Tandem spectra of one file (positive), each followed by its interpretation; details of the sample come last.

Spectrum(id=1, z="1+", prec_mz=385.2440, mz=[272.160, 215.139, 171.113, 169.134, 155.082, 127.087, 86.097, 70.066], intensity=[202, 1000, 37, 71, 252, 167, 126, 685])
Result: Ion C18H33N4O5+, likely [M+H]+ of C18H32N4O5; structure open. RT 6.2 min.
Chance of each structure for C18H32N4O5 [M+H]+: 0.11 CC(C)CC(N)C(=O)NCC(=O)N1CCCC1C(=O)NC(C(=O)O)C(C)C (in silico); 0.09 CCC(C)C(N)C(=O)NCC(=O)N1CCCC1C(=O)NC(C(=O)O)C(C)C (in silico); 0.80 none of these
Fragment ions: 70.066 = C4H8N+; 86.097 = C5H12N+; 127.087 = C6H11N2O+; 155.082 = C7H11N2O2+; 169.134 = C9H17N2O+; 215.139 = C10H19N2O3+

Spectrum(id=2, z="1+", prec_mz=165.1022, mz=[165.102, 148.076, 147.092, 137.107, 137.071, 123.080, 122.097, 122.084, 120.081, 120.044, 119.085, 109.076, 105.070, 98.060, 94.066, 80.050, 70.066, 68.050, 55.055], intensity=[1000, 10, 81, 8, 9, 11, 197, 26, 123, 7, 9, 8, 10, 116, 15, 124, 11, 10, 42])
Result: The ion is C9H13N2O+. RT 6.2 min.
Fragment ions: 55.055 = C4H7+; 68.050 = C4H6N+ (loss of C5H7NO); 70.066 = C4H8N+ (loss of C5H5NO); 80.050 = C5H6N+ (loss of C4H7NO); 94.066 = C6H8N+ (loss of C3H5NO); 98.060 = C5H8NO+ (loss of C4H5N); 105.070 = C8H9+ (loss of CH4N2O); 120.081 = C8H10N+ (loss of CH3NO); 122.097 = C8H12N+ (loss of HNCO); 123.080 = C8H11O+ (loss of CH2N2); 137.071 = C7H9N2O+ (loss of C2H4); 137.107 = C8H13N2+ (loss of CO); 147.092 = C9H11N2+ (loss of H2O); 148.076 = C9H10NO+ (loss of NH3); 165.102 = precursor

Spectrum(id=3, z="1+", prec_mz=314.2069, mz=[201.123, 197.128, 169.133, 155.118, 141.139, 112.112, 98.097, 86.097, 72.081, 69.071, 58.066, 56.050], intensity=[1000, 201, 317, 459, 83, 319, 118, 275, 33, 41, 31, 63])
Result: The ion is C15H28N3O4+. RT 6.1 min.
Fragment ions: 56.050 = C3H6N+; 69.071 = C5H9+; 86.097 = C5H12N+; 98.097 = C6H12N+; 112.112 = C7H14N+; 141.139 = C8H17N2+; 155.118 = C8H15N2O+; 169.133 = C9H17N2O+; 197.128 = C10H17N2O2+; 201.123 = C9H17N2O3+

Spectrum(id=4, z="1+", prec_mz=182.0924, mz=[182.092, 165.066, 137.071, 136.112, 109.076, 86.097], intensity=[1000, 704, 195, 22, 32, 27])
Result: The ion is C8H12N3O2+. RT 6.0 min.
Fragment ions: 109.076 = C6H9N2+ (loss of C2H3NO2); 137.071 = C7H9N2O+ (loss of CH3NO); 165.066 = C8H9N2O2+ (loss of NH3); 182.092 = precursor

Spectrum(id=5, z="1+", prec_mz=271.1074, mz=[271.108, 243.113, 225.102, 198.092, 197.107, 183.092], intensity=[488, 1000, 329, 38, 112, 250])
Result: Ion C15H15N2O3+, likely [M+H]+ of C15H14N2O3; structure open. RT 6.1 min.
Fragment ions: 183.092 = C12H11N2+ (loss of C3H4O3); 197.107 = C13H13N2+ (loss of C2H2O3); 225.102 = C14H13N2O+ (loss of CH2O2); 243.113 = C14H15N2O2+ (loss of CO); 271.108 = precursor

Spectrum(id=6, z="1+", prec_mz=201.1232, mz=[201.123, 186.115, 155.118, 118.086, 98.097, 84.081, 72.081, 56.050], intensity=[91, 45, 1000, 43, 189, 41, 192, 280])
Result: The ion is C9H17N2O3+. Class: Carboxylic acids and derivatives. RT 6.1 min.
Fragment ions: 56.050 = C3H6N+; 72.081 = C4H10N+; 84.081 = C5H10N+; 98.097 = C6H12N+; 118.086 = C5H12NO2+ (loss of C4H5NO); 155.118 = C8H15N2O+ (loss of CH2O2); 201.123 = precursor

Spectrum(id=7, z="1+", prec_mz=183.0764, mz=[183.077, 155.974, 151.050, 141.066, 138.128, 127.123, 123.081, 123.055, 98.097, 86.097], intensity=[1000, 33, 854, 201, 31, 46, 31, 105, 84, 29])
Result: Ion C8H11N2O3+, likely [M+H]+ of C8H10N2O3; structure open. RT 6.1 min.
Fragment ions: 123.055 = C6H7N2O+ (loss of C2H4O2); 141.066 = C6H9N2O2+ (loss of C2H2O); 151.050 = C7H7N2O2+ (loss of CH4O); 183.077 = precursor

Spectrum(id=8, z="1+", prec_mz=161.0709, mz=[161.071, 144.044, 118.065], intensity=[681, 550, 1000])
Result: Ion C9H9N2O+, likely [M+H]+ of C9H8N2O; structure open. RT 6.0 min.
Chance of each structure for C9H8N2O [M+H]+: 0.19 1H-indole-3-carboxamide, NC(=O)c1c[nH]c2ccccc12; 0.81 none of these
Fragment ions: 118.065 = C8H8N+ (loss of HNCO); 144.044 = C9H6NO+ (loss of NH3); 161.071 = precursor

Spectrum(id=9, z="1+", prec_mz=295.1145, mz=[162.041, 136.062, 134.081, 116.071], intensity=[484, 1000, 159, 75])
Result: Ion C11H15N6O4+, likely [M+H]+ of C11H14N6O4; structure open. RT 6.0 min.
Chance of each structure for C11H14N6O4 [M+H]+: 0.21 COC(=O)C(NC(=O)Nc1ncnc2nc[nH]c12)C(C)O (in silico); 0.79 none of these
Fragment ions: 116.071 = C5H10NO2+; 134.081 = C5H12NO3+; 162.041 = C6H4N5O+

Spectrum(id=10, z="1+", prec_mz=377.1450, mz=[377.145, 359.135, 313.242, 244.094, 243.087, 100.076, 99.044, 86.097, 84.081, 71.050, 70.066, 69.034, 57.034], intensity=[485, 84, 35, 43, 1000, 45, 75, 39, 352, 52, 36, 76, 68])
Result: Formula C17H20N4O6, ion [M+H]+. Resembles Riboflavin (Cc1cc2nc3c(=O)[nH]c(=O)nc-3n(CC(O)C(O)C(O)CO)c2cc1C) but not peak for peak; possibly an isomer. RT 6.1 min.
Fragment ions: 57.034 = C3H5O+; 69.034 = C4H5O+; 71.050 = C4H7O+; 99.044 = C5H7O2+; 244.094 = C9H14N3O5+; 377.145 = precursor

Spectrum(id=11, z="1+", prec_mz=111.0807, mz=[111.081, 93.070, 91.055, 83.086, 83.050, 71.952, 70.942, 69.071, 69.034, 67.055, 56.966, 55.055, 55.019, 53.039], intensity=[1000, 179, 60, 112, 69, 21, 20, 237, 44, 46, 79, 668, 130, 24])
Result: The ion is C7H11O+. RT 6.0 min.
Chance of each structure for C7H12O2 [M+H-H2O]+: 0.13 2-heptenoic acid, CCCCC=CC(=O)O; 0.06 5-propyloxolan-2-one, CCCC1CCC(=O)O1; 0.81 none of these
Fragment ions: 55.019 = C3H3O+ (loss of C4H8); 55.055 = C4H7+ (loss of C3H4O); 67.055 = C5H7+ (loss of C2H4O); 69.034 = C4H5O+ (loss of C3H6); 69.071 = C5H9+ (loss of C2H2O); 83.050 = C5H7O+ (loss of C2H4); 83.086 = C6H11+ (loss of CO); 93.070 = C7H9+ (loss of H2O); 111.081 = precursor

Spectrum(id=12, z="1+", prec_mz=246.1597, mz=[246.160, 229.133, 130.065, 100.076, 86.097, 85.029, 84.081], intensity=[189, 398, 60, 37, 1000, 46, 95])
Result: Ion C14H20N3O+, likely [M+H]+ of C14H19N3O; structure open. RT 6.0 min.
Chance of each structure for C14H19N3O [M+H]+: 0.47 NCCCCCNC(=O)c1cc2ccccc2[nH]1; 0.53 none of these
Fragment ions: 84.081 = C5H10N+; 86.097 = C5H12N+; 130.065 = C9H8N+; 229.133 = C14H17N2O+ (loss of NH3); 246.160 = precursor

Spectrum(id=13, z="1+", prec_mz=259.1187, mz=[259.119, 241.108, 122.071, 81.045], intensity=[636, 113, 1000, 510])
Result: Ion C13H15N4O2+, likely [M+H]+ of C13H14N4O2; structure open. RT 6.2 min.
Chance of each structure for C13H14N4O2 [M+H]+: 0.15 Cc1ncc(CNc2ccc(C(=O)O)cc2)c(N)n1 (in silico); 0.85 none of these
Fragment ions: 81.045 = C4H5N2+; 122.071 = C6H8N3+; 241.108 = C13H13N4O+ (loss of H2O); 259.119 = precursor

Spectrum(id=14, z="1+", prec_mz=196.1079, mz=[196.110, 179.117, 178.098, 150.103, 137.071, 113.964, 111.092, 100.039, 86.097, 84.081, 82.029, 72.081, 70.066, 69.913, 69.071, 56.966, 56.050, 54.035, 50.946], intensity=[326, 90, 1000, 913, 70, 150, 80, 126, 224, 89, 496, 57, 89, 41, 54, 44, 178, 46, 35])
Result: The ion is C9H14N3O2+. RT 6.3 min.
Fragment ions: 54.035 = C3H4N+; 56.050 = C3H6N+; 69.071 = C5H9+; 70.066 = C4H8N+; 72.081 = C4H10N+; 82.029 = C4H4NO+; 84.081 = C5H10N+; 86.097 = C5H12N+; 100.039 = C4H6NO2+ (loss of C5H8N2); 111.092 = C6H11N2+ (loss of C3H3NO2); 137.071 = C7H9N2O+ (loss of C2H5NO); 150.103 = C8H12N3+ (loss of CH2O2); 178.098 = C9H12N3O+ (loss of H2O); 196.110 = precursor

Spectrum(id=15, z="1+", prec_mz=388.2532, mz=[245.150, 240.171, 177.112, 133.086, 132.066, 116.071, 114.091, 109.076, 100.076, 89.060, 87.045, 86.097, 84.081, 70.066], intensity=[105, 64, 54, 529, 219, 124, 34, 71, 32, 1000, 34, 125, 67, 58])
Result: The ion is C16H38NO9+. RT 6.1 min.
Fragment ions: 89.060 = C4H9O2+; 133.086 = C6H13O3+; 177.112 = C8H17O4+

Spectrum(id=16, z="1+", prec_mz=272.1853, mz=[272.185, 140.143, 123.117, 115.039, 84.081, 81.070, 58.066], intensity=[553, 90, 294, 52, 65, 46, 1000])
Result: Ion C14H26NO4+, likely [M+H]+ of C14H25NO4; structure open. RT 6.1 min.
Chance of each structure for C14H25NO4 [M+H]+: 0.25 COC(=O)CCC(=O)OC1CC(C)(C)NC(C)(C)C1; 0.23 CC1(C)CC(OC(=O)CCCC(=O)O)CC(C)(C)N1; 0.04 CC(CC(=O)OC1CC(C)(C)NC(C)(C)C1)C(=O)O; 0.48 none of these
Fragment ions: 58.066 = C3H8N+; 81.070 = C6H9+; 84.081 = C5H10N+; 115.039 = C5H7O3+; 123.117 = C9H15+; 140.143 = C9H18N+; 272.185 = precursor

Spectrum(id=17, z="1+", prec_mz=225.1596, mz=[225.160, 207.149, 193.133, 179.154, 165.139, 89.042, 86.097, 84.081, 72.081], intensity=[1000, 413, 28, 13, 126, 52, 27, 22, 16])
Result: Ion C12H21N2O2+, likely [M+H]+ of C12H20N2O2; structure open. RT 6.1 min.
Fragment ions: 84.081 = C5H10N+; 86.097 = C5H12N+; 165.139 = C10H17N2+ (loss of C2H4O2); 193.133 = C11H17N2O+ (loss of CH4O); 207.149 = C12H19N2O+ (loss of H2O); 225.160 = precursor

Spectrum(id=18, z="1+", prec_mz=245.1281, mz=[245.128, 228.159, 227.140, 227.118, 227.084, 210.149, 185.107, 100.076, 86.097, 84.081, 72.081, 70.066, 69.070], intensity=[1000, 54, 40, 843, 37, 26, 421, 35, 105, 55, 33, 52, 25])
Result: Ion C14H17N2O2+, likely [M+H]+ of C14H16N2O2; structure open. RT 6.3 min.
Chance of each structure for C14H16N2O2 [M+H]+: 0.05 3-[2-(2-phenylethyl)-1H-imidazol-5-yl]propanoic acid, O=C(O)CCc1cnc(CCc2ccccc2)[nH]1; 0.05 3-(4-benzyl-5-methyl-1H-imidazol-2-yl)propanoic acid, Cc1[nH]c(CCC(=O)O)nc1Cc1ccccc1; 0.90 none of these
Fragment ions: 70.066 = C4H8N+; 84.081 = C5H10N+; 86.097 = C5H12N+; 100.076 = C5H10NO+; 185.107 = C12H13N2+ (loss of C2H4O2); 227.118 = C14H15N2O+ (loss of H2O); 245.128 = precursor

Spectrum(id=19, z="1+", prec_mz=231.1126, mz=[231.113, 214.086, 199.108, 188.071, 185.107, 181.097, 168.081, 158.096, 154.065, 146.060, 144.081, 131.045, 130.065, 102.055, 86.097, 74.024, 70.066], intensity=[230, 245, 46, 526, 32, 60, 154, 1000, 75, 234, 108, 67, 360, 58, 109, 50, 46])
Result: Tetrahydroharman-3-carboxylic acid, C13H14N2O2, [M+H]+, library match (level 2). SMILES C(=O)(O)C1Cc2c([nH]c3ccccc23)C(C)N1. RT 6.0 min.
Fragment ions: 74.024 = C2H4NO2+; 102.055 = C4H8NO2+; 130.065 = C9H8N+ indolylmethyl (quinolinium); 144.081 = C10H10N+ (loss of C3H5NO2); 146.060 = C9H8NO+ (loss of C4H7NO); 154.065 = C11H8N+ (loss of C2H7NO2); 158.096 = C11H12N+ (loss of C2H3NO2); 168.081 = C12H10N+ (loss of CH5NO2); 185.107 = C12H13N2+ (loss of CH2O2); 188.071 = C11H10NO2+ (loss of C2H5N); 214.086 = C13H12NO2+ (loss of NH3); 231.113 = precursor

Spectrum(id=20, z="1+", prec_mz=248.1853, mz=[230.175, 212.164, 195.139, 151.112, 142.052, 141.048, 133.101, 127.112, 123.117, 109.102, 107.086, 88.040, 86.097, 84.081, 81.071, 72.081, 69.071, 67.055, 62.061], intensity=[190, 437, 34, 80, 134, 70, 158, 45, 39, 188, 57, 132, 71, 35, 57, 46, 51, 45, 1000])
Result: The ion is C12H26NO4+. Class: Organonitrogen compounds. RT 6.0 min.
Fragment ions: 62.061 = C2H8NO+; 67.055 = C5H7+; 69.071 = C5H9+; 72.081 = C4H10N+; 81.071 = C6H9+; 86.097 = C5H12N+; 88.040 = C3H6NO2+; 107.086 = C8H11+; 109.102 = C8H13+; 127.112 = C8H15O+; 133.101 = C10H13+; 151.112 = C10H15O+ (loss of C2H11NO3); 212.164 = C12H22NO2+ (loss of 2 H2O); 230.175 = C12H24NO3+ (loss of H2O)

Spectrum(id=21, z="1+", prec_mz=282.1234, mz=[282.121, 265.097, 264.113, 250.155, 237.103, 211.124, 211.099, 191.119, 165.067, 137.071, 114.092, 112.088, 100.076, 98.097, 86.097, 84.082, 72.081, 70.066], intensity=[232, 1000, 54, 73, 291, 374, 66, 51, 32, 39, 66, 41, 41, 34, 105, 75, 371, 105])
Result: Ion C16H16N3O2+, likely [M+H]+ of C16H15N3O2; structure open. RT 6.2 min.
Fragment ions: 70.066 = C4H8N+; 72.081 = C4H10N+; 84.082 = C5H10N+; 100.076 = C5H10NO+; 112.088 = C5H10N3+; 211.124 = C14H15N2+ (loss of C2HNO2); 237.103 = C15H13N2O+ (loss of CH3NO); 265.097 = C16H13N2O2+ (loss of NH3); 282.121 = precursor

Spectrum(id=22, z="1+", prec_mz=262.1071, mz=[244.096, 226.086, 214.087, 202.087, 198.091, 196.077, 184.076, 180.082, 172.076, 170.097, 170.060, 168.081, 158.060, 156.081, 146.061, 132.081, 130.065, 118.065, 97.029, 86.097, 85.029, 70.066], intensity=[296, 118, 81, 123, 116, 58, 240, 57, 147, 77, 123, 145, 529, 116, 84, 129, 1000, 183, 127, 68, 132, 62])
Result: The ion is C14H16NO4+. RT 6.2 min.
Fragment ions: 70.066 = C4H8N+; 85.029 = C4H5O2+; 97.029 = C5H5O2+; 118.065 = C8H8N+; 130.065 = C9H8N+; 132.081 = C9H10N+; 146.061 = C9H8NO+; 156.081 = C11H10N+; 158.060 = C10H8NO+; 168.081 = C12H10N+ (loss of C2H6O4); 170.060 = C11H8NO+ (loss of C3H8O3); 170.097 = C12H12N+ (loss of C2H4O4); 172.076 = C11H10NO+ (loss of C3H6O3); 180.082 = C13H10N+ (loss of CH6O4); 184.076 = C12H10NO+ (loss of C2H6O3); 196.077 = C13H10NO+ (loss of CH6O3); 198.091 = C13H12NO+ (loss of CH2O2 + H2O); 202.087 = C12H12NO2+ (loss of C2H4O2); 214.087 = C13H12NO2+ (loss of CH4O2)

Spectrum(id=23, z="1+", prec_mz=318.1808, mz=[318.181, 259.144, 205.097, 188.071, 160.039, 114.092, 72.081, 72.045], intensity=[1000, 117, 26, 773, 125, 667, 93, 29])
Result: Ion C17H24N3O3+, likely [M+H]+ of C17H23N3O3; structure open. Class: Isoindoles and derivatives. RT 6.1 min.
Chance of each structure for C17H23N3O3 [M+H]+: 0.19 CC(=O)NCCCCNCCCN1C(=O)c2ccccc2C1=O (in silico); 0.81 none of these
Fragment ions: 72.081 = C4H10N+; 114.092 = C6H12NO+; 160.039 = C9H6NO2+; 188.071 = C11H10NO2+; 259.144 = C15H19N2O2+ (loss of C2H5NO); 318.181 = precursor

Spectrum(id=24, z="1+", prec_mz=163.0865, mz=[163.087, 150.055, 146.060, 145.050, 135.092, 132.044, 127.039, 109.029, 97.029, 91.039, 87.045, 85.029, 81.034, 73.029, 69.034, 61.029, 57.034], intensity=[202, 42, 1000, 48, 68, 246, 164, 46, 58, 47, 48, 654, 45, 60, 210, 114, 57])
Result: Ion C9H11N2O+, likely [M+H]+ of C9H10N2O; structure open. RT 6.0 min.
Fragment ions: 57.034 = C3H5O+; 69.034 = C4H5O+ (loss of C5H6N2); 81.034 = C5H5O+ (loss of C4H6N2); 132.044 = C8H6NO+ (loss of CH5N); 135.092 = C8H11N2+ (loss of CO); 146.060 = C9H8NO+ (loss of NH3); 163.087 = precursor

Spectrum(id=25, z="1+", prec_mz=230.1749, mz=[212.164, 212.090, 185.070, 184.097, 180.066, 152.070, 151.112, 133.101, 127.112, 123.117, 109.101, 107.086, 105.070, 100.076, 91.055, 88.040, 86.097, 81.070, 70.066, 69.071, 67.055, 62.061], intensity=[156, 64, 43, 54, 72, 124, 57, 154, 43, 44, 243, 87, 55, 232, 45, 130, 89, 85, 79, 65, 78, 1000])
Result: The ion is C12H24NO3+. Co-elutes with scan 20, which gives this ion as a fragment: possibly formed in the source. RT 6.0 min.
Fragment ions: 62.061 = C2H8NO+; 67.055 = C5H7+; 69.071 = C5H9+; 70.066 = C4H8N+; 81.070 = C6H9+; 86.097 = C5H12N+; 88.040 = C3H6NO2+; 91.055 = C7H7+; 100.076 = C5H10NO+; 105.070 = C8H9+; 107.086 = C8H11+; 109.101 = C8H13+; 123.117 = C9H15+; 127.112 = C8H15O+; 133.101 = C10H13+ (loss of C2H11NO3); 151.112 = C10H15O+ (loss of C2H9NO2); 212.164 = C12H22NO2+ (loss of H2O)

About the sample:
Organism: Caenorhabditis elegans
MS platform: Q Exactive HF
Sample: material: spent medium (exo-metabolome); genotype: wild type (N2); method: MS2 acquisition: top5
Title: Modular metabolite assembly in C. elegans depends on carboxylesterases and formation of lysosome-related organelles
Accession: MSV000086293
